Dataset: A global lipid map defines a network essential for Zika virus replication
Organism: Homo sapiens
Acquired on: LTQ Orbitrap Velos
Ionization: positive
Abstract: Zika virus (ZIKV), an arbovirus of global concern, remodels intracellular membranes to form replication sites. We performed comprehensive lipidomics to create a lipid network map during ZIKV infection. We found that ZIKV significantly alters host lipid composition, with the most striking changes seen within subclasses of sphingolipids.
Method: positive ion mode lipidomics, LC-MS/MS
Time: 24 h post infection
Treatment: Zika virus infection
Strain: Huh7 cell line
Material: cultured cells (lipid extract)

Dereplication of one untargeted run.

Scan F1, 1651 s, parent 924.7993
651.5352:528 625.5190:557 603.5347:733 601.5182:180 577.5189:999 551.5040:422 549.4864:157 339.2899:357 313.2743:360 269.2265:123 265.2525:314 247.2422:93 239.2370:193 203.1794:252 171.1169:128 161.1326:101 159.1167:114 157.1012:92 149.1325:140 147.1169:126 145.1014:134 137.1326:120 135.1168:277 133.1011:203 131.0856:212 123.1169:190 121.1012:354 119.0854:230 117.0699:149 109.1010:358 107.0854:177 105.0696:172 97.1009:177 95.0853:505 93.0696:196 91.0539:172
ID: [M+NH4]+ of TG 56:6, C59H102O6 (rule-based lipid annotation).
Peak formulas, by exact mass: 651.5352 C43H71O4+; 625.5190 C41H69O4+; 603.5347 C39H71O4+; 601.5182 C39H69O4+; 577.5189 C37H69O4+; 551.5040 C35H67O4+; 549.4864 C35H65O4+; 339.2899 C21H39O3+; 313.2743 C19H37O3+; 269.2265 C20H29+; 265.2525 C18H33O+; 247.2422 C18H31+; 239.2370 C16H31O+; 203.1794 C15H23+; 171.1169 C13H15+; 161.1326 C12H17+; 159.1167 C12H15+; 157.1012 C12H13+; 149.1325 C11H17+; 147.1169 C11H15+; 145.1014 C11H13+; 137.1326 C10H17+; 135.1168 C10H15+; 133.1011 C10H13+; 131.0856 C10H11+; 123.1169 C9H15+; 121.1012 C9H13+; 119.0854 C9H11+; 117.0699 C9H9+; 109.1010 C8H13+; 107.0854 C8H11+; 105.0696 C8H9+; 97.1009 C7H13+; 95.0853 C7H11+; 93.0696 C7H9+; 91.0539 C7H7+

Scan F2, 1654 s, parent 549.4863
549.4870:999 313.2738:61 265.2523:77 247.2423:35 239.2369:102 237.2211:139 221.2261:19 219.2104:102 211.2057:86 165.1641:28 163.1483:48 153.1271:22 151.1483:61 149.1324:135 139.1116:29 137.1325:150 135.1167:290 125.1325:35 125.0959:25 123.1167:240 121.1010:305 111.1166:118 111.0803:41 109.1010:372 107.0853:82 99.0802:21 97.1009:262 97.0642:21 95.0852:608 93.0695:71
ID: Composition C35H65O4+; not identified further. Class: Glycerolipids. Estimated probability 0.99.
Peak formulas, by exact mass: 549.4870 precursor; 313.2738 C19H37O3+; 265.2523 C18H33O+; 247.2423 C18H31+; 239.2369 C16H31O+; 237.2211 C16H29O+; 219.2104 C16H27+; 211.2057 C14H27O+; 165.1641 C12H21+; 163.1483 C12H19+; 151.1483 C11H19+; 149.1324 C11H17+; 139.1116 C9H15O+; 137.1325 C10H17+; 135.1167 C10H15+; 125.1325 C9H17+; 125.0959 C8H13O+; 123.1167 C9H15+; 121.1010 C9H13+; 111.1166 C8H15+; 111.0803 C7H11O+; 109.1010 C8H13+; 107.0853 C8H11+; 97.1009 C7H13+; 95.0852 C7H11+; 93.0695 C7H9+

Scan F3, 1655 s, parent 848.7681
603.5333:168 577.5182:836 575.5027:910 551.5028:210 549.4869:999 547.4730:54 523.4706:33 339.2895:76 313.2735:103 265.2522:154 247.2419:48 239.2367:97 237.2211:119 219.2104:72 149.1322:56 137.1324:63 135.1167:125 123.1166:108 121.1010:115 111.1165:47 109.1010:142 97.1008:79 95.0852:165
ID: Level 3: TG 50:2 | C53H98O6 | [M+NH4]+.
Peak formulas, by exact mass: 603.5333 C39H71O4+; 577.5182 C37H69O4+; 575.5027 C37H67O4+; 551.5028 C35H67O4+; 549.4869 C35H65O4+; 547.4730 C35H63O4+; 339.2895 C21H39O3+; 313.2735 C19H37O3+; 265.2522 C18H33O+; 247.2419 C18H31+; 239.2367 C16H31O+; 237.2211 C16H29O+; 219.2104 C16H27+; 149.1322 C11H17+; 137.1324 C10H17+; 135.1167 C10H15+; 123.1166 C9H15+; 121.1010 C9H13+; 111.1165 C8H15+; 109.1010 C8H13+; 97.1008 C7H13+; 95.0852 C7H11+

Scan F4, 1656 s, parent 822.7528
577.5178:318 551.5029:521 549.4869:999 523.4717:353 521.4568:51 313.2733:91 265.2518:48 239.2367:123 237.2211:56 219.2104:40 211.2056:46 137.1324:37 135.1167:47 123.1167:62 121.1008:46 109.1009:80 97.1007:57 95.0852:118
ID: Lipid: TG 48:1 (C51H96O6, [M+NH4]+).
Peak formulas, by exact mass: 577.5178 C37H69O4+; 551.5029 C35H67O4+; 549.4869 C35H65O4+; 523.4717 C33H63O4+; 521.4568 C33H61O4+; 313.2733 C19H37O3+; 265.2518 C18H33O+; 239.2367 C16H31O+; 237.2211 C16H29O+; 219.2104 C16H27+; 211.2056 C14H27O+; 135.1167 C10H15+; 123.1167 C9H15+; 121.1008 C9H13+; 109.1009 C8H13+; 97.1007 C7H13+; 95.0852 C7H11+

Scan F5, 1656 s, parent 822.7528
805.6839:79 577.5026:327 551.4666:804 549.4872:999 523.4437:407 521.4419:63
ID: C51H100NO6+; most likely C51H96O6 as [M+NH4]+. No structure assigned. Class: Glycerolipids. Estimated probability 0.90.
Peak formulas, by exact mass: 551.4666 C34H63O5+; 549.4872 C35H65O4+

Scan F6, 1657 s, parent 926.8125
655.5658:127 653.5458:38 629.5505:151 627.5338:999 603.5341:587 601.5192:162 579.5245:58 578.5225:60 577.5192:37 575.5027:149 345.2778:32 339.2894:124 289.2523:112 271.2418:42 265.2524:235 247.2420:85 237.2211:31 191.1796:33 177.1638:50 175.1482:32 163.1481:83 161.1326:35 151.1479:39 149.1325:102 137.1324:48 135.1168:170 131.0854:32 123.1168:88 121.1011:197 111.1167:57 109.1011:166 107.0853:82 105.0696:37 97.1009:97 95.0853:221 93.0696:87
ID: [M+NH4]+ of TG 56:5, C59H104O6 (rule-based lipid annotation). Sum composition; the individual chains are not resolved.
Peak formulas, by exact mass: 655.5658 C43H75O4+; 629.5505 C41H73O4+; 627.5338 C41H71O4+; 603.5341 C39H71O4+; 601.5192 C39H69O4+; 575.5027 C37H67O4+; 339.2894 C21H39O3+; 289.2523 C20H33O+; 271.2418 C20H31+; 265.2524 C18H33O+; 247.2420 C18H31+; 177.1638 C13H21+; 163.1481 C12H19+; 149.1325 C11H17+; 137.1324 C10H17+; 135.1168 C10H15+; 123.1168 C9H15+; 121.1011 C9H13+; 111.1167 C8H15+; 109.1011 C8H13+; 107.0853 C8H11+; 97.1009 C7H13+; 95.0853 C7H11+; 93.0696 C7H9+

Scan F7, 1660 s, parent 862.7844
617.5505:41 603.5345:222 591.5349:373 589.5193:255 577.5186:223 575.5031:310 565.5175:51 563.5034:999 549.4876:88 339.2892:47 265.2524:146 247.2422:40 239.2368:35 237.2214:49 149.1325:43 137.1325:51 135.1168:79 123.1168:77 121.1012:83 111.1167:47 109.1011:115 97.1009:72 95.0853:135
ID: triacylglycerol; TG 51:2; C54H100O6; [M+NH4]+.
Peak formulas, by exact mass: 617.5505 C40H73O4+; 603.5345 C39H71O4+; 591.5349 C38H71O4+; 589.5193 C38H69O4+; 577.5186 C37H69O4+; 575.5031 C37H67O4+; 565.5175 C36H69O4+; 563.5034 C36H67O4+; 549.4876 C35H65O4+; 339.2892 C21H39O3+; 265.2524 C18H33O+; 237.2214 C16H29O+; 149.1325 C11H17+; 137.1325 C10H17+; 135.1168 C10H15+; 123.1168 C9H15+; 121.1012 C9H13+; 111.1167 C8H15+; 109.1011 C8H13+; 97.1009 C7H13+; 95.0853 C7H11+

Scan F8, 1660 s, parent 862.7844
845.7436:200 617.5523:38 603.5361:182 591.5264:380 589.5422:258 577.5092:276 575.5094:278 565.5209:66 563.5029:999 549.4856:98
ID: Composition C54H104NO6+; not identified further. Class: Glycerolipids. Estimated probability 1.00.
Peak formulas, by exact mass: 603.5361 C39H71O4+; 589.5422 C38H71NO3+•; 565.5209 C36H69O4+; 563.5029 C36H67O4+; 549.4856 C35H65O4+

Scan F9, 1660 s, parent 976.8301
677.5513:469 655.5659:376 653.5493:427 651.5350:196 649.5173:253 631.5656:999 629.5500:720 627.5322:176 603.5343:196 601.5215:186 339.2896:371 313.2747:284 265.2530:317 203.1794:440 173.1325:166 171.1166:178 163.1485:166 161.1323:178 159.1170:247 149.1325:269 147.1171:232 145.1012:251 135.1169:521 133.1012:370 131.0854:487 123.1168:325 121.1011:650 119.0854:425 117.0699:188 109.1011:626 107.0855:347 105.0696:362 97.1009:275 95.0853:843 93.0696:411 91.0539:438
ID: [M+NH4]+ of TG 60:8, C63H106O6 (rule-based lipid annotation).
Peak formulas, by exact mass: 677.5513 C45H73O4+; 655.5659 C43H75O4+; 653.5493 C43H73O4+; 651.5350 C43H71O4+; 649.5173 C43H69O4+; 631.5656 C41H75O4+; 629.5500 C41H73O4+; 627.5322 C41H71O4+; 603.5343 C39H71O4+; 601.5215 C42H67NO+•; 339.2896 C21H39O3+; 313.2747 C19H37O3+; 265.2530 C18H33O+; 203.1794 C15H23+; 173.1325 C13H17+; 171.1166 C13H15+; 163.1485 C12H19+; 161.1323 C12H17+; 159.1170 C12H15+; 149.1325 C11H17+; 147.1171 C11H15+; 145.1012 C11H13+; 135.1169 C10H15+; 133.1012 C10H13+; 131.0854 C10H11+; 123.1168 C9H15+; 121.1011 C9H13+; 119.0854 C9H11+; 117.0699 C9H9+; 109.1011 C8H13+; 107.0855 C8H11+; 105.0696 C8H9+; 97.1009 C7H13+; 95.0853 C7H11+; 93.0696 C7H9+; 91.0539 C7H7+

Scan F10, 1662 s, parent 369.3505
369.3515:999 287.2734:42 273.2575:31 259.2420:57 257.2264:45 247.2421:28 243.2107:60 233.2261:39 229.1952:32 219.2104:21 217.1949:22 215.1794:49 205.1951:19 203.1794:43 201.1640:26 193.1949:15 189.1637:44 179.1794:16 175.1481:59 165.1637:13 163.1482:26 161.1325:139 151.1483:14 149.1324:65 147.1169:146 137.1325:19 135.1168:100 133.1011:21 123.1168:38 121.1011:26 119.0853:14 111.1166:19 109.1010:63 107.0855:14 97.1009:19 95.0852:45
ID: Composition C27H45+; not identified further. Class: Steroids and steroid derivatives. Estimated probability 1.00.
Peak formulas, by exact mass: 369.3515 precursor; 287.2734 C21H35+ loss of C6H10; 273.2575 C20H33+ loss of C7H12; 259.2420 C19H31+; 257.2264 C19H29+; 247.2421 C18H31+; 243.2107 C18H27+; 233.2261 C17H29+; 229.1952 C17H25+; 219.2104 C16H27+; 217.1949 C16H25+; 215.1794 C16H23+; 205.1951 C15H25+; 203.1794 C15H23+; 201.1640 C15H21+; 193.1949 C14H25+; 189.1637 C14H21+; 179.1794 C13H23+; 175.1481 C13H19+; 165.1637 C12H21+; 163.1482 C12H19+; 161.1325 C12H17+; 151.1483 C11H19+; 149.1324 C11H17+; 147.1169 C11H15+; 137.1325 C10H17+; 135.1168 C10H15+; 133.1011 C10H13+; 123.1168 C9H15+; 121.1011 C9H13+; 119.0853 C9H11+; 111.1166 C8H15+; 109.1010 C8H13+; 107.0855 C8H11+; 97.1009 C7H13+; 95.0852 C7H11+

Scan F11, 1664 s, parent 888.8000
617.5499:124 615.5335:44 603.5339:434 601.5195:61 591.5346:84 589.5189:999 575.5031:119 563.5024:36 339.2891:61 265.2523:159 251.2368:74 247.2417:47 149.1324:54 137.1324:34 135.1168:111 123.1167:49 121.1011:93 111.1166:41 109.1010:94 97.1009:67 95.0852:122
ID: Lipid: TG 53:3 (C56H102O6, [M+NH4]+).
Peak formulas, by exact mass: 617.5499 C40H73O4+; 615.5335 C40H71O4+; 603.5339 C39H71O4+; 601.5195 C39H69O4+; 591.5346 C38H71O4+; 589.5189 C38H69O4+; 575.5031 C37H67O4+; 339.2891 C21H39O3+; 265.2523 C18H33O+; 251.2368 C17H31O+; 247.2417 C18H31+; 149.1324 C11H17+; 135.1168 C10H15+; 123.1167 C9H15+; 121.1011 C9H13+; 111.1166 C8H15+; 109.1010 C8H13+; 97.1009 C7H13+; 95.0852 C7H11+

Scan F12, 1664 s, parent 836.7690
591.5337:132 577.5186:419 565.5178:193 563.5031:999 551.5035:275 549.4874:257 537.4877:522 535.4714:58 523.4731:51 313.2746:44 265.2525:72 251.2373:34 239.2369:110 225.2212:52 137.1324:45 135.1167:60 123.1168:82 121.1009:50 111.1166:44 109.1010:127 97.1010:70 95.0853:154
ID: Lipid: TG 49:1 (C52H98O6, [M+NH4]+).
Peak formulas, by exact mass: 591.5337 C38H71O4+; 577.5186 C37H69O4+; 565.5178 C36H69O4+; 563.5031 C36H67O4+; 551.5035 C35H67O4+; 549.4874 C35H65O4+; 537.4877 C34H65O4+; 535.4714 C34H63O4+; 523.4731 C33H63O4+; 313.2746 C19H37O3+; 265.2525 C18H33O+; 239.2369 C16H31O+; 225.2212 C15H29O+; 137.1324 C10H17+; 135.1167 C10H15+; 123.1168 C9H15+; 121.1009 C9H13+; 111.1166 C8H15+; 109.1010 C8H13+; 97.1010 C7H13+; 95.0853 C7H11+
